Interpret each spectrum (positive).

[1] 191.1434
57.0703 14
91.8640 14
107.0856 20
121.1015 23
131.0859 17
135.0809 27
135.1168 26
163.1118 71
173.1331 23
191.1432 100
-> Ion formula C13H19O+; adduct and structure open. RT 4.3 min.
Peaks: 57.0703 = C4H9+; 107.0856 = C8H11+; 121.1015 = C9H13+; 131.0859 = C10H11+; 135.0809 = C9H11O+; 135.1168 = C10H15+; 163.1118 = C11H15O+; 173.1331 = C13H17+; 191.1432 = precursor

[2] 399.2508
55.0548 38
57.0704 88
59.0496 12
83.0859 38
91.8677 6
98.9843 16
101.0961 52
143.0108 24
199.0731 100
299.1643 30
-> C18H39O7P, seen as [M+H]+; assigned to Tri(butoxyethyl)phosphate, CCCCOCCOP(=O)(OCCOCCCC)OCCOCCCC. RT 6.5 min.
Peaks: 55.0548 = C4H7+; 57.0704 = C4H9+; 59.0496 = C3H7O+; 83.0859 = C6H11+; 98.9843 = H4O4P+; 101.0961 = C6H13O+; 143.0108 = C2H8O5P+; 199.0731 = C6H16O5P+
Ranked candidates for C18H39O7P [M+H]+: Tri(butoxyethyl)phosphate, CCCCOCCOP(=O)(OCCOCCCC)OCCOCCCC: 97%; other: 3%

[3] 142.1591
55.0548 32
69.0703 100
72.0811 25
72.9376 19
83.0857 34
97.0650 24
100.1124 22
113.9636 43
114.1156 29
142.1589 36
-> Ion formula C9H20N+; adduct and structure open. RT 7.9 min.
Peaks: 55.0548 = C4H7+; 69.0703 = C5H9+; 72.0811 = C4H10N+; 83.0857 = C6H11+; 100.1124 = C6H14N+; 142.1589 = precursor

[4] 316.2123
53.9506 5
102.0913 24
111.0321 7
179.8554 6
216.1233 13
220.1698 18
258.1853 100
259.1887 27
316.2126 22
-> Unknown. RT 7.7 min.

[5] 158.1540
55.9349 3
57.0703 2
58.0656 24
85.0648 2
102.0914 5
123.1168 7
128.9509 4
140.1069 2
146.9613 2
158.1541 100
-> Ion C9H20NO+, likely [M+H]+ of C9H19NO; structure open. RT 6.6 min.
Peaks: 57.0703 = C4H9+; 58.0656 = C3H8N+; 85.0648 = C5H9O+; 102.0914 = C5H12NO+; 123.1168 = C9H15+; 158.1541 = precursor
Ranked candidates for C9H19NO [M+H]+: 2,2,6,6-Tetramethyl-4-piperidinol, CC1(C)CC(O)CC(C)(C)N1: 49%; 6-ethyl-2,2-dimethylpiperidin-4-ol, CCC1CC(O)CC(C)(C)N1: 7%; 2,2,4,6-tetramethylpiperidin-4-ol, CC1CC(C)(O)CC(C)(C)N1: 4%; other: 40%

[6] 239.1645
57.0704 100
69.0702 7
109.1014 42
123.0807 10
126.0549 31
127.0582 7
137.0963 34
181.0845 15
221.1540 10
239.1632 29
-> Ion formula C14H23O3+; adduct and structure open. RT 5.0 min.
Peaks: 57.0704 = C4H9+; 69.0702 = C5H9+; 109.1014 = C8H13+; 123.0807 = C8H11O+; 137.0963 = C9H13O+; 221.1540 = C14H21O2+; 239.1632 = precursor

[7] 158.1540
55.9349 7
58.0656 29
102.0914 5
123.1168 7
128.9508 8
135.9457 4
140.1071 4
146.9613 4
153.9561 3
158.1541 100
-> Ion C9H20NO+, likely [M+H]+ of C9H19NO; structure open. RT 6.1 min.
Peaks: 58.0656 = C3H8N+; 102.0914 = C5H12NO+; 123.1168 = C9H15+; 158.1541 = precursor
Ranked candidates for C9H19NO [M+H]+: 2,2,6,6-Tetramethyl-4-piperidinol, CC1(C)CC(O)CC(C)(C)N1: 49%; 6-ethyl-2,2-dimethylpiperidin-4-ol, CCC1CC(O)CC(C)(C)N1: 7%; 2,2,4,6-tetramethylpiperidin-4-ol, CC1CC(C)(O)CC(C)(C)N1: 4%; other: 40%

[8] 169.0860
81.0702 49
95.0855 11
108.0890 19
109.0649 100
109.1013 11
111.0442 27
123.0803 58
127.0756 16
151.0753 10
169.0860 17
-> Ion C9H13O3+, likely [M+H]+ of C9H12O3; structure open. RT 5.3 min.
Peaks: 81.0702 = C6H9+; 95.0855 = C7H11+; 109.0649 = C7H9O+; 111.0442 = C6H7O2+; 123.0803 = C8H11O+; 127.0756 = C7H11O2+; 151.0753 = C9H11O2+; 169.0860 = precursor
Ranked candidates for C9H12O3 [M+H]+: 3-methyl-2-(3-oxobutyl)-2H-furan-5-one, CC(=O)CCC1OC(=O)C=C1C: 40%; 3,5-dimethyl-5-(2-oxopropyl)furan-2-one, CC(=O)CC1(C)C=C(C)C(=O)O1: 10%; CC(=O)CCC1=C(C)COC1=O (in silico): 5%; other: 45%

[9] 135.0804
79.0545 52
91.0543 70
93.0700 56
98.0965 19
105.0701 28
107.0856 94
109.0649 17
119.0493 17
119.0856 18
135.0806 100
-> Ion formula C9H11O+; adduct and structure open. RT 5.3 min.
Peaks: 79.0545 = C6H7+; 91.0543 = C7H7+; 93.0700 = C7H9+; 105.0701 = C8H9+; 107.0856 = C8H11+; 109.0649 = C7H9O+; 119.0493 = C8H7O+; 135.0806 = precursor

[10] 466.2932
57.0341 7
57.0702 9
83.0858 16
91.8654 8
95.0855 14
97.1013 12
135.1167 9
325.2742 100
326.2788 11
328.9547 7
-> Lipid: LPE 17:1 (C22H44NO7P, [M+H]+). RT 6.0 min.
Peaks: 57.0341 = C3H5O+; 57.0702 = C4H9+; 83.0858 = C6H11+; 95.0855 = C7H11+; 97.1013 = C7H13+; 135.1167 = C10H15+; 325.2742 = C20H37O3+

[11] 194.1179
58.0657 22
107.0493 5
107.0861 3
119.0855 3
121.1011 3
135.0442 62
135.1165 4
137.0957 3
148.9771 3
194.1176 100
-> Ion formula C11H16NO2+; adduct and structure open. RT 4.3 min.
Peaks: 58.0657 = C3H8N+; 107.0493 = C7H7O+; 107.0861 = C8H11+; 119.0855 = C9H11+; 121.1011 = C9H13+; 135.0442 = C8H7O2+; 135.1165 = C10H15+; 137.0957 = C9H13O+; 194.1176 = precursor
Ranked candidates for C11H16NO2 [M]+: (4-carboxyphenyl)methyl-trimethylazanium, C[N+](C)(C)Cc1ccc(C(=O)O)cc1: 30%; other: 70%

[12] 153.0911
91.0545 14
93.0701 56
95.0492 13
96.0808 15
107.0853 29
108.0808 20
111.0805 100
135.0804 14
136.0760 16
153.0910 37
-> Ion formula C9H13O2+; adduct and structure open. RT 7.6 min.
Peaks: 91.0545 = C7H7+; 93.0701 = C7H9+; 95.0492 = C6H7O+; 107.0853 = C8H11+; 111.0805 = C7H11O+; 135.0804 = C9H11O+; 153.0910 = precursor

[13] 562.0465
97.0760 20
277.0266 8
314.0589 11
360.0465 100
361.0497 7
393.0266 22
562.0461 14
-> Unknown. RT 4.1 min.

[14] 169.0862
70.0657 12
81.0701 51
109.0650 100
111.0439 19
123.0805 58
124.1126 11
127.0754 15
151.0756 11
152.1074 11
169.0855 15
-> Level 4: C9H12O3 | [M+H]+. RT 4.8 min.
Peaks: 81.0701 = C6H9+; 109.0650 = C7H9O+; 111.0439 = C6H7O2+; 123.0805 = C8H11O+; 127.0754 = C7H11O2+; 151.0756 = C9H11O2+; 169.0855 = precursor

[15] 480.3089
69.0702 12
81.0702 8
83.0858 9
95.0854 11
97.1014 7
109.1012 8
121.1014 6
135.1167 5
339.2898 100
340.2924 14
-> Lipid: LPE 18:1 (C23H46NO7P, [M+H]+). The chain is known only by its carbons and double bonds. RT 6.3 min.
Peaks: 69.0702 = C5H9+; 81.0702 = C6H9+; 83.0858 = C6H11+; 95.0854 = C7H11+; 97.1014 = C7H13+; 109.1012 = C8H13+; 121.1014 = C9H13+; 135.1167 = C10H15+; 339.2898 = C21H39O3+

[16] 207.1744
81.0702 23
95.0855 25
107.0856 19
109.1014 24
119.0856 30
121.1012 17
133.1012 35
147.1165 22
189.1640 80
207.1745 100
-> Ion formula C14H23O+; adduct and structure open. RT 4.7 min.
Peaks: 81.0702 = C6H9+; 95.0855 = C7H11+; 107.0856 = C8H11+; 109.1014 = C8H13+; 119.0856 = C9H11+; 121.1012 = C9H13+; 133.1012 = C10H13+; 147.1165 = C11H15+; 189.1640 = C14H21+; 207.1745 = precursor

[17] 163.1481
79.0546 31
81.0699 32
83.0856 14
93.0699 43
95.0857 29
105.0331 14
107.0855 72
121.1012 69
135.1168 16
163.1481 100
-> Ion formula C12H19+; adduct and structure open. RT 5.9 min.
Peaks: 79.0546 = C6H7+; 81.0699 = C6H9+; 83.0856 = C6H11+; 93.0699 = C7H9+; 95.0857 = C7H11+; 107.0855 = C8H11+; 121.1012 = C9H13+; 135.1168 = C10H15+; 163.1481 = precursor

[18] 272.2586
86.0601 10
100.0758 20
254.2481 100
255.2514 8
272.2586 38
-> Ion C16H34NO2+, likely [M+H]+ of C16H33NO2; structure open. RT 5.1 min.
Peaks: 86.0601 = C4H8NO+; 100.0758 = C5H10NO+; 254.2481 = C16H32NO+; 272.2586 = precursor
Ranked candidates for C16H33NO2 [M+H]+: CCCCCCCCCCCCN1CCOC(O)C1 (in silico): 11%; other: 89%

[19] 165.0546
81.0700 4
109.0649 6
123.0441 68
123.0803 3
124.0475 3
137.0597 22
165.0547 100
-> Ion formula C9H9O3+; adduct and structure open. RT 6.1 min.
Peaks: 81.0700 = C6H9+; 109.0649 = C7H9O+; 123.0441 = C7H7O2+; 137.0597 = C8H9O2+; 165.0547 = precursor

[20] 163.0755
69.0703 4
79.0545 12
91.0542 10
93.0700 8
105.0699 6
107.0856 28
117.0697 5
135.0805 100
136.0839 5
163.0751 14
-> Ion formula C10H11O2+; adduct and structure open. RT 5.3 min.
Peaks: 79.0545 = C6H7+; 91.0542 = C7H7+; 93.0700 = C7H9+; 105.0699 = C8H9+; 107.0856 = C8H11+; 117.0697 = C9H9+; 135.0805 = C9H11O+; 163.0751 = precursor

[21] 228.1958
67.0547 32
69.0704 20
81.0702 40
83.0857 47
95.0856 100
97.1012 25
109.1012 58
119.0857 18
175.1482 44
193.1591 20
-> Ion formula C13H26NO2+; adduct and structure open. RT 4.7 min.
Peaks: 67.0547 = C5H7+; 69.0704 = C5H9+; 81.0702 = C6H9+; 83.0857 = C6H11+; 95.0856 = C7H11+; 97.1012 = C7H13+; 109.1012 = C8H13+; 119.0857 = C9H11+; 175.1482 = C13H19+; 193.1591 = C13H21O+

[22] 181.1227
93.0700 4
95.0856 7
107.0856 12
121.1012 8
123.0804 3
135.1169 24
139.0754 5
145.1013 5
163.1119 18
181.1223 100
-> Neutral formula C11H16O2 ([M+H]+); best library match Dihydroactinidiolide, SMILES CC1(C)CCCC2(C)OC(=O)C=C12. RT 4.4 min.
Peaks: 93.0700 = C7H9+; 95.0856 = C7H11+; 107.0856 = C8H11+; 121.1012 = C9H13+; 123.0804 = C8H11O+; 135.1169 = C10H15+; 139.0754 = C8H11O2+; 145.1013 = C11H13+; 163.1119 = C11H15O+; 181.1223 = precursor

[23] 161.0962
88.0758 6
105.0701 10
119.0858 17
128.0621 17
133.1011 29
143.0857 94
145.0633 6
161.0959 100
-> Ion formula C11H13O+; adduct and structure open. RT 8.1 min.
Peaks: 105.0701 = C8H9+; 119.0858 = C9H11+; 128.0621 = C10H8+•; 133.1011 = C10H13+; 143.0857 = C11H11+; 161.0959 = precursor

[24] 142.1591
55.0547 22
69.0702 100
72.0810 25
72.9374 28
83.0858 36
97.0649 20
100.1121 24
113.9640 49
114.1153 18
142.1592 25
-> Ion formula C9H20N+; adduct and structure open. RT 7.4 min.
Peaks: 55.0547 = C4H7+; 69.0702 = C5H9+; 72.0810 = C4H10N+; 83.0858 = C6H11+; 100.1121 = C6H14N+; 142.1592 = precursor

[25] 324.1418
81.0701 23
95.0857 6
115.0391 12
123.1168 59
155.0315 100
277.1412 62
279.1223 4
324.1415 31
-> Ion C14H23NNaO6+, likely [M+Na]+ of C14H23NO6; structure open. RT 5.6 min.
Peaks: 81.0701 = C6H9+; 95.0857 = C7H11+; 115.0391 = C5H7O3+; 123.1168 = C9H15+; 155.0315 = C5H8NaO4+; 324.1415 = precursor

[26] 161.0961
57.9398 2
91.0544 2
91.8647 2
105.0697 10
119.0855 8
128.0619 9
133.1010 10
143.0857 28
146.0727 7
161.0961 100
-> Ion C11H13O+, likely [M+H]+ of C11H12O; structure open. RT 6.5 min.
Peaks: 91.0544 = C7H7+; 105.0697 = C8H9+; 119.0855 = C9H11+; 128.0619 = C10H8+•; 133.1010 = C10H13+; 143.0857 = C11H11+; 146.0727 = C10H10O+•; 161.0961 = precursor

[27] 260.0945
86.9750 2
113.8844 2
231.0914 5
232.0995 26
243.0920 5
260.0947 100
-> Not annotated. RT 5.4 min.

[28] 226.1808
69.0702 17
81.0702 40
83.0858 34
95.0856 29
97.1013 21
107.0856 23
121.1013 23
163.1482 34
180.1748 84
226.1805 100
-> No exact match. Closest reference: FA 13:1;O2 ([M+H-H2O]+ 227.1642), shifted by -0.9840 (+HN -O). (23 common, 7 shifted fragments) Ion formula C13H24NO2+. Probably O replaced by NH (such as acid to amide); the site is not known. Treat the relationship as a lead only. RT 4.3 min.
Peaks: 69.0702 = C5H9+; 81.0702 = C6H9+; 83.0858 = C6H11+; 95.0856 = C7H11+; 97.1013 = C7H13+; 107.0856 = C8H11+; 121.1013 = C9H13+; 163.1482 = C12H19+; 180.1748 = C12H22N+; 226.1805 = precursor

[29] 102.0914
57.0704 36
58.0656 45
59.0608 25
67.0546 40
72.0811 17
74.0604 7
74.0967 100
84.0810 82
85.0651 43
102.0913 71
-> Ion formula C5H12NO+; adduct and structure open. RT 6.2 min.
Peaks: 57.0704 = C4H9+; 58.0656 = C3H8N+; 67.0546 = C5H7+; 72.0811 = C4H10N+; 74.0604 = C3H8NO+; 74.0967 = C4H12N+; 84.0810 = C5H10N+; 85.0651 = C5H9O+; 102.0913 = precursor

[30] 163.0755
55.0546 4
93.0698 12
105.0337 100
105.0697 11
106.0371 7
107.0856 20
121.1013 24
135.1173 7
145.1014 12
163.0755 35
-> Ion formula C10H11O2+; adduct and structure open. RT 4.2 min.
Peaks: 55.0546 = C4H7+; 93.0698 = C7H9+; 105.0337 = C7H5O+; 105.0697 = C8H9+; 107.0856 = C8H11+; 163.0755 = precursor
Ranked candidates for C10H10O2 [M+H]+: Allyl benzoate, C=CCOC(=O)c1ccccc1: 27%; Benzoylacetone, CC(=O)CC(=O)c1ccccc1: 10%; cyclopropyl benzoate, O=C(OC1CC1)c1ccccc1: 6%; other: 57%

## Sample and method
Species: Pseudomonas psychrophila
Acquired on: Q Exactive
Preparation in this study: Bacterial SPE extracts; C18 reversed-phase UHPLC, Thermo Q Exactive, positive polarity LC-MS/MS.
Method: C18 RP, positive, Q Exactive
Treatment: 3 mM iron added
Dose: 3 mM
Study: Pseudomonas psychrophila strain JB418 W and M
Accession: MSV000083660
